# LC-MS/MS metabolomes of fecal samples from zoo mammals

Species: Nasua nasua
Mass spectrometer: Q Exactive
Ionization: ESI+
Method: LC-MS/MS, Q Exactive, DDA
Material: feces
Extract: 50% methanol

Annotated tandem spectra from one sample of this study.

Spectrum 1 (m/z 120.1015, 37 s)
>30%: 56.050 [C3H6N+ (C2H8O2 lost)]	58.065 [C3H8N+ (C2H6O2 lost)]	74.060 [C3H8NO+ (C2H6O lost)]	84.081 [C5H10N+ (2 H2O lost)]	102.091 [C5H12NO+ (H2O lost)]	120.102 [C5H14NO2+ precursor] | 5-30%: 102.055 | <5%: 57.034	84.044	91.054
Assignment: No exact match. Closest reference: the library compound, CC(O)CNC(C)C(=O)O ([M+H]+ 148.0968), shifted by -27.9949 (-CO). That gives C5H13NO2 ([M+H]+). The formula is firmer than the structure.

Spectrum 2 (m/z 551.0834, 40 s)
>30%: 119.010 [C5H4NaO2+]	199.021 [C6H8NaO6+]	241.031 [C8H10NaO7+]	357.042 [C12H14NaO11+]	375.052 [C12H16NaO12+]	417.063 [C14H18NaO13+]	435.074 [C14H20NaO14+]	533.075 [C18H22NaO17+ (H2O lost)]	551.082 [C18H24NaO18+ precursor] | 5-30%: 259.043 [C8H12NaO8+]
Assignment: C18H24NaO18+; most likely C18H24O18 as [M+Na]+. No structure assigned. Class: Organooxygen compounds. Estimated probability 0.97.
Chance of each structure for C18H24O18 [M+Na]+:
- 0.47 Delta4,5-unsaturated trigalacturonate, O=C(O)C1=CC(O)C(O)C(OC2C(C(=O)O)OC(OC3C(C(=O)O)OC(O)C(O)C3O)C(O)C2O)O1
- 0.18 O=COC1=CC(O)C(O)C(OC2C(OC=O)OC(OC3C(OC=O)OC(O)C(O)C3O)C(O)C2O)O1
- 0.35 none of these

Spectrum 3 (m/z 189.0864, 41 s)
>30%: 86.060 [C4H8NO+]	189.087 [C7H13N2O4+ precursor] | <5%: 68.050 [C4H6N+]	84.081	129.102
Assignment: C7H13N2O4+; most likely C7H12N2O4 as [M+H]+. No structure assigned. Class: Carboxylic acids and derivatives. Estimated probability 0.95.
Chance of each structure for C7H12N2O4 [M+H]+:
- 0.45 O=C(O)CNC(=O)C1CC(O)CN1
- 0.55 none of these

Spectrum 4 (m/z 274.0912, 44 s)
>30%: 121.028 [C7H5O2+]	167.034 [C8H7O4+]	197.044 [C9H9O5+ (C2H7NO2 lost)] | 5-30%: 60.045 [C2H6NO+]	70.065 [C4H8N+]	97.028 [C5H5O2+]	130.050 [C5H8NO3+]	151.039 [C8H7O3+]	179.034 [C9H7O4+ (C2H9NO3 lost)]	196.060 [C9H10NO4+ (C2H6O3 lost)]
Assignment: Ion formula C11H16NO7+; adduct and structure open. Estimated probability 1.00.

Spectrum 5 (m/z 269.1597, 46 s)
>30%: 110.071 [C5H8N3+] | 5-30%: 137.046 [C5H5N4O+]	138.066 [C6H8N3O+]	149.012	156.077 [C6H10N3O2+]	177.007	223.155 [C11H19N4O+ (CH2O2 lost)]	251.150 [C12H19N4O2+ (H2O lost)]	269.161 [C12H21N4O3+ precursor] | <5%: 152.057
Assignment: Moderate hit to Histidinyl-Isoleucine, CCC(C)C(NC(=O)C(N)Cc1c[nH]cn1)C(=O)O; C12H20N4O3 as [M+H]+. The formula is firmer than the structure. The spectrum does not separate it from Histidinyl-Leucine (CC(C)CC(NC(=O)C(N)Cc1c[nH]cn1)C(=O)O). Belongs to Organic acids and derivatives / Carboxylic acids and derivatives.

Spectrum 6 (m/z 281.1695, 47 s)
>30%: 126.055 [C6H8NO2+]	138.055 [C7H8NO2+]	144.065 [C6H10NO3+]	164.984	186.076 [C8H12NO4+ (C3H13NO2 lost)]	204.087 [C8H14NO5+ (C3H11NO lost)] | 5-30%: 60.045 [C2H6NO+]	109.101 [C8H13+]	168.066 [C8H10NO3+]	239.021
Assignment: C11H25N2O6+; most likely C11H21NO6 as [M+NH4]+. No structure assigned. Class: Organooxygen compounds. Estimated probability 0.98.
Chance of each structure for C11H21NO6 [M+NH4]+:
- 0.45 CC(=O)NC1C(OC(C)C)OC(CO)C(O)C1O
- 0.27 CCCOC1OC(CO)C(O)C(O)C1NC(C)=O
- 0.28 none of these

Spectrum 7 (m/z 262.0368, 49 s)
>30%: 136.076 [C8H10NO+]	216.032 [C8H10NO4S+ (CH2O2 lost)]	221.011 [C7H9O6S+ (C2H3N lost)] | 5-30%: 149.012	164.985 [C4H5O5S+ (C5H7NO lost)]	165.055 [C9H9O3+ (H3NO3S lost)]	199.007	223.049	229.018	239.021
Assignment: Ion formula C9H12NO6S+; adduct and structure open. Class: Carboxylic acids and derivatives. Estimated probability 0.98.

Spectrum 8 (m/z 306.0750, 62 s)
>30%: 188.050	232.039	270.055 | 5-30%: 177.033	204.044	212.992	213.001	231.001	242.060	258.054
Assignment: Formula C18H11NO4 ([M+H]+), rings plus double bonds: 14. No structure assigned.
